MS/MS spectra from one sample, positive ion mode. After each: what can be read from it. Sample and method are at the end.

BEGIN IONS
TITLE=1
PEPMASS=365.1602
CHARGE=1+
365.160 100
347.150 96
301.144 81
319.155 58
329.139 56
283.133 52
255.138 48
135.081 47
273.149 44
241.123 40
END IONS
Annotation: Fragments: 347.150 C19H23O6+, 319.155 C18H23O5+, 301.144 C18H21O4+. Likely formula C19H24O7 ([M+H]+, ion C19H25O7+). (p = 0.89). RT 5.5 min.

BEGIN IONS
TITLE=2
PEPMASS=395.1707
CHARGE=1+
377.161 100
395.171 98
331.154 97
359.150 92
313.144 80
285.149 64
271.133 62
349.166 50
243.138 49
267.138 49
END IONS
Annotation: Fragment formulas: 377.161 C20H25O7+, 331.154 C19H23O5+. Likely formula C20H26O8 ([M+H]+, ion C20H27O8+). (p = 0.96). RT 5.4 min.

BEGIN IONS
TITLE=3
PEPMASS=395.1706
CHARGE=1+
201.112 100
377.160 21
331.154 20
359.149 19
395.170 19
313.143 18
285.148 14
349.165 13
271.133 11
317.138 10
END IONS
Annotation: Assigned ions: 377.160 C20H25O7+, 201.112 C10H17O4+. Likely formula C20H26O8 ([M+H]+, ion C20H27O8+). (p = 0.87). RT 5.8 min.

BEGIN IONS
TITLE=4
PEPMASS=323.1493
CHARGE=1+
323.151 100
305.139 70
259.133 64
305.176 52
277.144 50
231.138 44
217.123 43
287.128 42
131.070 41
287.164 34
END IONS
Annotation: Fragment formulas: 305.139 C17H21O5+, 259.133 C16H19O3+. Likely formula C17H22O6 ([M+H]+, ion C17H23O6+). (p = 0.90). RT 5.5 min.

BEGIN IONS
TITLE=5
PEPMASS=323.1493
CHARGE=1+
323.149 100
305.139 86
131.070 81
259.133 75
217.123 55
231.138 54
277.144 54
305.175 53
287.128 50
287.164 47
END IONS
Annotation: Assigned ions: 305.139 C17H21O5+, 259.133 C16H19O3+, 131.070 C6H11O3+. Likely formula C17H22O6 ([M+H]+, ion C17H23O6+). (p = 0.86). RT 5.6 min.

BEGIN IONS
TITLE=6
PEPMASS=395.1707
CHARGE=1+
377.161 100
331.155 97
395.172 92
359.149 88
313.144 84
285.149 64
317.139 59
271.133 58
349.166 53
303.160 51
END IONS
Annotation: Likely formula C20H26O8 ([M+H]+, ion C20H27O8+). Class: Prenol lipids. (p = 0.94). RT 5.5 min.

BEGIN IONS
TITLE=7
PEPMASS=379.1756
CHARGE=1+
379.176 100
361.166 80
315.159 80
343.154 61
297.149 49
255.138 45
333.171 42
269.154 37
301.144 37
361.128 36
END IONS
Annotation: Likely formula C20H26O7 ([M+H]+, ion C20H27O7+). (p = 0.94). RT 5.7 min.

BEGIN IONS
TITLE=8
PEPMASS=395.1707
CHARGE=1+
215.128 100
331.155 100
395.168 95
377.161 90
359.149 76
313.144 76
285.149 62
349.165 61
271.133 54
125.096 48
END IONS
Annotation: Fragment formulas: 377.161 C20H25O7+, 331.155 C19H23O5+, 215.128 C11H19O4+. Likely formula C20H26O8 ([M+H]+, ion C20H27O8+). (p = 0.85). RT 5.6 min.

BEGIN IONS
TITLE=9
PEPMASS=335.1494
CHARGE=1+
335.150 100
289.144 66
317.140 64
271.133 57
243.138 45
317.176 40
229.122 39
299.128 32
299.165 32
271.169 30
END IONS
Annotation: Peaks explained: 317.140 C18H21O5+, 299.128 C18H19O4+, 289.144 C17H21O4+, 271.133 C17H19O3+, 243.138 C16H19O2+, 229.122 C15H17O2+. Likely formula C18H22O6 ([M+H]+, ion C18H23O6+). (p = 0.76). RT 5.8 min.

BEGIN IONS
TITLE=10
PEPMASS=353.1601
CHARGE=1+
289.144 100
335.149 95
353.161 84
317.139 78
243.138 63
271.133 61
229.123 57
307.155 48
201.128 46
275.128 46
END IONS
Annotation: Fragments: 335.149 C18H23O6+, 289.144 C17H21O4+. Likely formula C18H24O7 ([M+H]+, ion C18H25O7+). (p = 0.88). RT 5.6 min.

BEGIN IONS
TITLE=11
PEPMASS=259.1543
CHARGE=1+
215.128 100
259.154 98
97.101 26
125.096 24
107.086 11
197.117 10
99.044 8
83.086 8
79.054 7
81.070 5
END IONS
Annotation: Assigned ions: 215.128 C11H19O4+, 97.101 C7H13+. Ion formula C13H23O5+; adduct and structure open. (p = 0.91). RT 5.8 min.

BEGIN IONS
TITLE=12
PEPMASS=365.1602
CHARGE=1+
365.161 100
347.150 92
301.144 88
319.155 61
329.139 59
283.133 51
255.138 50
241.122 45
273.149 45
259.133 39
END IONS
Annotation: Fragment formulas: 347.150 C19H23O6+, 329.139 C19H21O5+, 319.155 C18H23O5+, 301.144 C18H21O4+, 283.133 C18H19O3+, 255.138 C17H19O2+. Likely formula C19H24O7 ([M+H]+, ion C19H25O7+). (p = 0.90). RT 5.4 min.

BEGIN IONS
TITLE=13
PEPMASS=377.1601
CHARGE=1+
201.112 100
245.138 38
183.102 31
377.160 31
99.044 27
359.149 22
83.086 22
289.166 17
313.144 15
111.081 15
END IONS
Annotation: Ion formula C20H25O7+; adduct and structure open. (p = 1.00). RT 5.7 min.

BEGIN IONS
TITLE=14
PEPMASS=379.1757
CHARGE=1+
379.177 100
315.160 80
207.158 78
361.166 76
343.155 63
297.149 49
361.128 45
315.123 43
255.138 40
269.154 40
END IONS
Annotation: Fragments: 343.155 C20H23O5+, 315.160 C19H23O4+. Likely formula C20H26O7 ([M+H]+, ion C20H27O7+). (p = 0.93). RT 5.6 min.

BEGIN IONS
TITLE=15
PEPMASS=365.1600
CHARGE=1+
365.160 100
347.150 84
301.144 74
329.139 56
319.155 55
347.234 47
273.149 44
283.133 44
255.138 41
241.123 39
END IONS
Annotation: Fragment formulas: 347.150 C19H23O6+, 329.139 C19H21O5+, 301.144 C18H21O4+. Ion formula C19H25O7+; adduct and structure open. (p = 1.00). RT 5.6 min.

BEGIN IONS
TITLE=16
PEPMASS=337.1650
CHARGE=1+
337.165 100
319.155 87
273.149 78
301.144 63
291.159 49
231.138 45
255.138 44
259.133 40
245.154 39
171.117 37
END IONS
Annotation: Peaks explained: 319.155 C18H23O5+, 301.144 C18H21O4+, 291.159 C17H23O4+, 273.149 C17H21O3+. Likely formula C18H24O6 ([M+H]+, ion C18H25O6+). (p = 0.95). RT 5.8 min.

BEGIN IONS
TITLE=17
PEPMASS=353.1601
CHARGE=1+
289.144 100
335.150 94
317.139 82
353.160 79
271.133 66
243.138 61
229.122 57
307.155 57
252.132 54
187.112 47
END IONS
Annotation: Main product ions: 335.150 C18H23O6+, 317.139 C18H21O5+, 289.144 C17H21O4+, 271.133 C17H19O3+, 243.138 C16H19O2+, 229.122 C15H17O2+. Likely formula C18H24O7 ([M+H]+, ion C18H25O7+). (p = 0.92). RT 5.5 min.

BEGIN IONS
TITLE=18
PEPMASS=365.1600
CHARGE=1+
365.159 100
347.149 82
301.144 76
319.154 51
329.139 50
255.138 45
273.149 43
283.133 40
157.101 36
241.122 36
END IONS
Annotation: Fragments: 347.149 C19H23O6+, 301.144 C18H21O4+. Ion formula C19H25O7+; adduct and structure open. (p = 1.00). RT 5.7 min.

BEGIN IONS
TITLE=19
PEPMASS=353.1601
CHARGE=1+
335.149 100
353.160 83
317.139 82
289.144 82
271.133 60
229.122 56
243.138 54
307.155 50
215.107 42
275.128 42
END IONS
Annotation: Fragments: 335.149 C18H23O6+, 317.139 C18H21O5+, 289.144 C17H21O4+, 271.133 C17H19O3+, 243.138 C16H19O2+, 229.122 C15H17O2+. Likely formula C18H24O7 ([M+H]+, ion C18H25O7+). (p = 0.87). RT 5.7 min.

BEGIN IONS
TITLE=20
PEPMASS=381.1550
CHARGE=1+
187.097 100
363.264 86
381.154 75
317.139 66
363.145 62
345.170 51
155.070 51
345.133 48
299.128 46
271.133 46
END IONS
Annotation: Assigned ions: 363.145 C19H23O7+, 345.133 C19H21O6+, 317.139 C18H21O5+, 299.128 C18H19O4+, 187.097 C9H15O4+, 155.070 C8H11O3+. Likely formula C19H24O8 ([M+H]+, ion C19H25O8+). (p = 0.94). RT 5.6 min.

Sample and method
Source given for the study: environmental samples
MS platform: Q Exactive
Study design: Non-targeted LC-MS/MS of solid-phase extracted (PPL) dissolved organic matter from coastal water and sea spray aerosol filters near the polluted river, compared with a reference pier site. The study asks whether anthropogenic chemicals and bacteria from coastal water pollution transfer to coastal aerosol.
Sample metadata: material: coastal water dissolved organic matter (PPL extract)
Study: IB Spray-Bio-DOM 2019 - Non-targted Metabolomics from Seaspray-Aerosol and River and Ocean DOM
